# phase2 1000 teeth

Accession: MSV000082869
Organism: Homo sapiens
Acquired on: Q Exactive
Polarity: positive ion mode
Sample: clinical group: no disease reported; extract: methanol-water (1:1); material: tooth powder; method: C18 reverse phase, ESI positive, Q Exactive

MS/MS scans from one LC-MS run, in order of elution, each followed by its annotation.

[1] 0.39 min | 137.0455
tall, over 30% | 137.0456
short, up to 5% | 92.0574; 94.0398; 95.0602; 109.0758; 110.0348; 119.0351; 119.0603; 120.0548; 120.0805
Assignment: C5H5N4O+; most likely C5H4N4O as [M+H]+. No structure assigned.
Annotated peaks: 137.0456 C5H5N4O+ precursor; 119.0351 C5H3N4+ (H2O lost); 110.0348 C4H4N3O+ (HCN lost); 94.0398 C4H4N3+ (HNCO lost)
Ranked candidates for C5H4N4O [M+H]+: Allopurinol, Oc1ncnc2n[nH]cc12, p=0.37; Hypoxanthine, Oc1ncnc2nc[nH]c12, p=0.07; 2-Hydroxypurine, O=c1ncc2[nH]cnc2[nH]1, p=0.05; other, p=0.51

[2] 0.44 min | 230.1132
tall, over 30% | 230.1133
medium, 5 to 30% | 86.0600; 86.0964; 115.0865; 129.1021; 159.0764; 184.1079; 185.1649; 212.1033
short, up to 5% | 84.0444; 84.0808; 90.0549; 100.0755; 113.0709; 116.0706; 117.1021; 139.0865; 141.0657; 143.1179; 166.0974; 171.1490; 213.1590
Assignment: Ion formula C9H16N3O4+; adduct and structure open.
Annotated peaks: 230.1133 C9H16N3O4+ precursor; 212.1033 C9H14N3O3+ (H2O lost); 184.1079 C8H14N3O2+ (CH2O2 lost); 166.0974 C8H12N3O+ (CH2O2 + H2O lost); 159.0764 C6H11N2O3+ (C3H5NO lost); 143.1179 C7H15N2O+ (C2HNO3 lost); 141.0657 C6H9N2O2+ (C3H7NO2 lost); 139.0865 C7H11N2O+ (C2H5NO3 lost); 129.1021 C6H13N2O+ (C3H3NO3 lost); 117.1021 C5H13N2O+ (C4H3NO3 lost); 116.0706 C5H10NO2+ (C4H6N2O2 lost); 115.0865 C5H11N2O+ (C4H5NO3 lost); 113.0709 C5H9N2O+ (C4H7NO3 lost); 100.0755 C5H10NO+ (C4H6N2O3 lost); 90.0549 C3H8NO2+ (C6H8N2O2 lost); 86.0964 C5H12N+ (C4H4N2O4 lost); 86.0600 C4H8NO+ (C5H8N2O3 lost); 84.0808 C5H10N+ (C4H6N2O4 lost); 84.0444 C4H6NO+ (C5H10N2O3 lost)

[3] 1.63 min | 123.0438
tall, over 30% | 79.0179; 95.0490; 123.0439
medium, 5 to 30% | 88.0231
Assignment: C7H7O2+; most likely C7H6O2 as [M+H]+. No structure assigned.
Annotated peaks: 123.0439 C7H7O2+ precursor; 95.0490 C6H7O+ (CO lost); 79.0179 C5H3O+ (C2H4O lost)
Ranked candidates for C7H6O2 [M+H]+: 3-Hydroxybenzaldehyde, O=Cc1cccc(O)c1, p=0.36; 4-hydroxybenzaldehyde, O=Cc1ccc(O)cc1, p=0.04; other, p=0.60

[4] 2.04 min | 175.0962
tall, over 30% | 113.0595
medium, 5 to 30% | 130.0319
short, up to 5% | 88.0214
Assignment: C8H15O4+; most likely C8H14O4 as [M+H]+. No structure assigned.
Annotated peaks: 113.0595 C6H9O2+ (C2H6O2 lost)
Ranked candidates for C8H14O4 [M+H]+: 2-(2-hydroxyethoxy)ethyl (E)-but-2-enoate, CC=CC(=O)OCCOCCO, p=0.14; 2-(2-hydroxyethoxy)ethyl 2-methylprop-2-enoate, C=C(C)C(=O)OCCOCCO, p=0.11; 2-[4-(2-hydroxyethoxy)but-2-ynoxy]ethanol, OCCOCC#CCOCCO, p=0.04; O=C(OCCOCCO)C1CC1 (in silico), p=0.03; other, p=0.68

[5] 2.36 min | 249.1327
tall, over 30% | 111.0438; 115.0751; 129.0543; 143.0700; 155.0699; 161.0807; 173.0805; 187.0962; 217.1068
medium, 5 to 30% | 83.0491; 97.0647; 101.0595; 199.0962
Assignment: C11H21O6+; most likely C11H20O6 as [M+H]+. No structure assigned.
Annotated peaks: 217.1068 C10H17O5+ (CH4O lost); 199.0962 C10H15O4+ (CH6O2 lost); 187.0962 C9H15O4+ (C2H6O2 lost); 173.0805 C8H13O4+ (C3H8O2 lost); 161.0807 C7H13O4+ (C4H8O2 lost); 155.0699 C8H11O3+ (C3H10O3 lost); 143.0700 C7H11O3+ (C4H10O3 lost); 129.0543 C6H9O3+ (C5H12O3 lost); 115.0751 C6H11O2+ (C5H10O4 lost); 111.0438 C6H7O2+ (C5H14O4 lost); 101.0595 C5H9O2+ (C6H12O4 lost); 97.0647 C6H9O+ (C5H12O5 lost); 83.0491 C5H7O+ (C6H14O5 lost)
Ranked candidates for C11H20O6 [M+H]+: 6-O-[2-(2-hydroxyethoxy)ethyl] 1-O-methyl hexanedioate, COC(=O)CCCCC(=O)OCCOCCO (in silico), p=0.13; O=C(O)CCCCCC(=O)OCCOCCO (in silico), p=0.04; other, p=0.83

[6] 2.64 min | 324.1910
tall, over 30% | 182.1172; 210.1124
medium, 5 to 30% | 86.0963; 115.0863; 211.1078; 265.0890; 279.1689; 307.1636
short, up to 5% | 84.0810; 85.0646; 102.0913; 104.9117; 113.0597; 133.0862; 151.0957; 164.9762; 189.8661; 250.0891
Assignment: C16H26N3O4+; most likely C16H25N3O4 as [M+H]+. No structure assigned.
Annotated peaks: 307.1636 C16H23N2O4+ (NH3 lost); 279.1689 C15H23N2O3+ (CH3NO lost); 211.1078 C10H15N2O3+ (C6H11NO lost); 210.1124 C11H16NO3+ (C5H10N2O lost); 182.1172 C10H16NO2+ (C6H10N2O2 lost); 115.0863 C5H11N2O+; 113.0597 C6H9O2+; 86.0963 C5H12N+; 85.0646 C5H9O+; 84.0810 C5H10N+

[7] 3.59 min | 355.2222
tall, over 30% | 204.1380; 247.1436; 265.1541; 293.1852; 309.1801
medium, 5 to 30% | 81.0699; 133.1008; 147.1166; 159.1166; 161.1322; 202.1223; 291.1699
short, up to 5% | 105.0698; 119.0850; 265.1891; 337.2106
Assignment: C18H31N2O5+; most likely C18H30N2O5 as [M+H]+. No structure assigned.
Annotated peaks: 337.2106 C18H29N2O4+ (H2O lost); 309.1801 C16H25N2O4+ (C2H6O lost); 293.1852 C16H25N2O3+ (C2H6O2 lost); 291.1699 C16H23N2O3+ (C2H8O2 lost); 265.1541 C14H21N2O3+ (C4H10O2 lost); 204.1380 C13H18NO+ (C5H13NO4 lost); 161.1322 C12H17+ (C6H14N2O5 lost); 159.1166 C12H15+ (C6H16N2O5 lost); 147.1166 C11H15+; 133.1008 C10H13+; 81.0699 C6H9+

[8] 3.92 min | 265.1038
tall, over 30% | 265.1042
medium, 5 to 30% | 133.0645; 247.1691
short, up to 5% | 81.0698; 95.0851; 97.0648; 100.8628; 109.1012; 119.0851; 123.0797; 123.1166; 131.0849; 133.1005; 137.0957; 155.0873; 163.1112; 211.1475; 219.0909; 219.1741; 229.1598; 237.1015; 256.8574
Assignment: Ion formula C12H18NaO5+; adduct and structure open. Another ion of the same compound would help confirm this.
Annotated peaks: 265.1042 C12H18NaO5+ precursor; 163.1112 C11H15O+ (CH3NaO4 lost); 137.0957 C9H13O+ (C3H5NaO4 lost); 133.1005 C10H13+ (C2H5NaO5 lost); 133.0645 C9H9O+ (C3H9NaO4 lost); 131.0849 C10H11+ (C2H7NaO5 lost); 123.1166 C9H15+ (C3H3NaO5 lost); 123.0797 C8H11O+ (C4H7NaO4 lost); 119.0851 C9H11+ (C3H7NaO5 lost); 109.1012 C8H13+ (C4H5NaO5 lost); 97.0648 C6H9O+ (C6H9NaO4 lost); 95.0851 C7H11+ (C5H7NaO5 lost); 81.0698 C6H9+ (C6H9NaO5 lost)

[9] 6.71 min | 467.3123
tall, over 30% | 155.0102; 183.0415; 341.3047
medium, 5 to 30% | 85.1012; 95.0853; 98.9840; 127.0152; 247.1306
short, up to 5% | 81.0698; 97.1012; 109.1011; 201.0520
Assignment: C23H48O7P+; most likely C23H47O7P as [M+H]+. No structure assigned. Likely class: Glycerophospholipids.
Annotated peaks: 341.3047 C21H41O3+ (C2H7O4P lost); 201.0520 C5H14O6P+; 183.0415 C5H12O5P+; 155.0102 C3H8O5P+; 127.0152 C2H8O4P+; 98.9840 H4O4P+; 95.0853 C7H11+; 85.1012 C6H13+; 81.0698 C6H9+
Ranked candidates for C23H47O7P [M+H]+: CCCCCCCCCCCCCCCCCC(=O)OCC(O)COP(=O)(O)OCC (in silico), p=0.20; other, p=0.80

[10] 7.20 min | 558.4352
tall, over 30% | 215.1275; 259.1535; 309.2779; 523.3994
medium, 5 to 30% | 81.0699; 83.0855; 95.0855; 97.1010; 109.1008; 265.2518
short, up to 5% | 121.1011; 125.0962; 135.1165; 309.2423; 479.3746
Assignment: C31H60NO7+; most likely C31H56O7 as [M+NH4]+. No structure assigned. Likely class: Fatty Acyls.
Annotated peaks: 523.3994 C31H55O6+ (H2O + NH3 lost); 309.2779 C20H37O2+; 265.2518 C18H33O+; 259.1535 C13H23O5+; 215.1275 C11H19O4+; 109.1008 C8H13+; 97.1010 C7H13+; 95.0855 C7H11+; 83.0855 C6H11+; 81.0699 C6H9+
Ranked candidates for C31H56O7 [M+NH4]+: CCCCCCCCC=CCCCCCCCC(=O)OCCOC(=O)CCCCCCCC(=O)OCCO (in silico), p=0.22; other, p=0.78
